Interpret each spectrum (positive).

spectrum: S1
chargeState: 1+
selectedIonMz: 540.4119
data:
  81.0706: 0.09  # C6H9+
  97.0653: 0.07  # C6H9O+
  99.0809: 0.36  # C6H11O+
  101.0965: 0.10  # C6H13O+
  115.0756: 0.30  # C6H11O2+
  117.0913: 0.16  # C6H13O2+
  157.1223: 1.00  # C9H17O2+
  175.1329: 0.09  # C9H19O3+
  215.1641: 0.09  # C12H23O3+
  233.1743: 0.04  # C12H25O4+
Interpretation: C27H58NO9+; most likely C27H54O9 as [M+NH4]+. No structure assigned. Class: Organooxygen compounds. Observed at 390 s.
Ranked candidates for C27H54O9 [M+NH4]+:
  C=CCOCC(C)OCC(C)OCC(C)OCC(C)OCC(C)OCC(C)OCC(C)OCC(C)O (in silico) 0.20
  something else 0.80

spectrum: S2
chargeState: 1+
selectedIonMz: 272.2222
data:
  93.0703: 0.26  # C7H9+
  95.0860: 0.28  # C7H11+
  107.0859: 0.33  # C8H11+
  123.1170: 0.34  # C9H15+
  149.1325: 0.54  # C11H17+
  163.1481: 0.89  # C12H19+
  176.1515: 0.38
  191.1430: 1.00  # C13H19O+ (C2H11NO2 lost)
  194.1623: 0.29
  209.1536: 0.98  # C13H21O2+ (C2H9NO lost)
Interpretation: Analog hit: 2-(6-hydroxy-6-methyloctyl)-2H-furan-5-one | CCC(C)(O)CCCCCC1C=CC(=O)O1 | [M+NH4]+ | delta +28.0313 | +C2H4. (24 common, 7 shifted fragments) That gives C15H26O3 ([M+NH4]+). The link is tentative. Observed at 387 s.

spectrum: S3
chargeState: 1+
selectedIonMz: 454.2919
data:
  81.0704: 0.08  # C6H9+
  95.0860: 0.09  # C7H11+
  109.1015: 0.07  # C8H13+
  197.1535: 0.12  # C12H21O2+
  209.1535: 0.13  # C13H21O2+
  210.1568: 0.11
  225.1483: 0.28  # C13H21O3+
  282.2791: 0.09  # C18H36NO+
  313.2735: 1.00  # C19H37O3+
  383.3308: 0.12
Interpretation: LPE 16:0, C21H44NO7P, [M+H]+; lysophosphatidylethanolamine by its class-specific fragments. The spectrum gives chain length, not branching or attachment site. Observed at 396 s.

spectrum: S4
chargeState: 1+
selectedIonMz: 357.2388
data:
  223.1440: 0.10  # C12H19N2O2+
  255.1701: 0.07  # C13H23N2O3+
  293.1858: 0.14  # C16H25N2O3+ (C2H8O2 lost)
  295.2014: 0.08  # C16H27N2O3+ (C2H6O2 lost)
  325.2120: 1.00  # C17H29N2O4+ (CH4O lost)
  357.2386: 0.05  # C18H33N2O5+ (precursor)
Interpretation: C18H33N2O5+; most likely C18H32N2O5 as [M+H]+. No structure assigned. Observed at 388 s.

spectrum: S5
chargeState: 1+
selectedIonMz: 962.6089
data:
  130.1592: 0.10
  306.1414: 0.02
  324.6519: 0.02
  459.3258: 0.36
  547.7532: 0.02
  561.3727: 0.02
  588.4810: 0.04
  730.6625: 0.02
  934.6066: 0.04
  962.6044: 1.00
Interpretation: Unassigned. Observed at 386 s.

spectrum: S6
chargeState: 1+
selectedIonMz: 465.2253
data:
  105.0339: 0.16  # C7H5O+
  136.0394: 0.66  # C7H6NO2+
  154.0498: 0.11  # C7H8NO3+
  164.0342: 1.00  # C8H6NO3+
  182.0448: 0.17  # C8H8NO4+
  188.0707: 0.07  # C11H10NO2+
  209.0922: 0.17  # C10H13N2O3+
  219.0765: 0.10  # C11H11N2O3+
  237.0869: 0.94  # C11H13N2O4+
  265.0818: 0.43  # C12H13N2O5+
Interpretation: C23H33N2O8+; most likely C23H32N2O8 as [M+H]+. No structure assigned. Class: Benzene and substituted derivatives. Observed at 389 s.

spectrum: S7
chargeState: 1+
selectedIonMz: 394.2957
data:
  105.0703: 1.00  # C8H9+
  135.0811: 0.08  # C9H11O+
  149.1328: 0.12  # C11H17+
  151.0753: 0.29  # C9H11O2+
  173.1334: 0.08  # C13H17+
  191.1432: 0.29  # C13H19O+
  209.1534: 0.26  # C13H21O2+
  313.2160: 0.36  # C21H29O2+ (C2H11NO2 lost)
  331.2275: 0.10  # C21H31O3+ (C2H9NO lost)
  394.2985: 0.08  # C23H40NO4+ (precursor)
Interpretation: Ion formula C23H40NO4+; adduct and structure open. Observed at 393 s.

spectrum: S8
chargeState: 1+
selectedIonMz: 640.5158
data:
  95.0859: 0.06  # C7H11+
  132.1020: 0.23  # C6H14NO2+
  253.1797: 0.15  # C15H25O3+
  309.2786: 1.00  # C20H37O2+
  323.2942: 0.22  # C21H39O2+
  340.2481: 0.08  # C19H34NO4+
  358.2587: 0.20  # C19H36NO5+
  396.3471: 0.38  # C24H46NO3+
  622.5040: 0.25  # C37H68NO6+ (H2O lost)
  640.5145: 0.70  # C37H70NO7+ (precursor)
Interpretation: C37H70NO7+; most likely C37H69NO7 as [M+H]+. No structure assigned. Class: Fatty Acyls. Observed at 390 s.

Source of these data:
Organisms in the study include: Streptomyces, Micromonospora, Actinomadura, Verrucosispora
Acquired on: Q Exactive
Strain: PTE-036
Extract: ethyl acetate
Time: 7 days
Method: Q Exactive, C18, positive mode
Material: bacterial culture crude extract
Medium: medium A1
Dataset: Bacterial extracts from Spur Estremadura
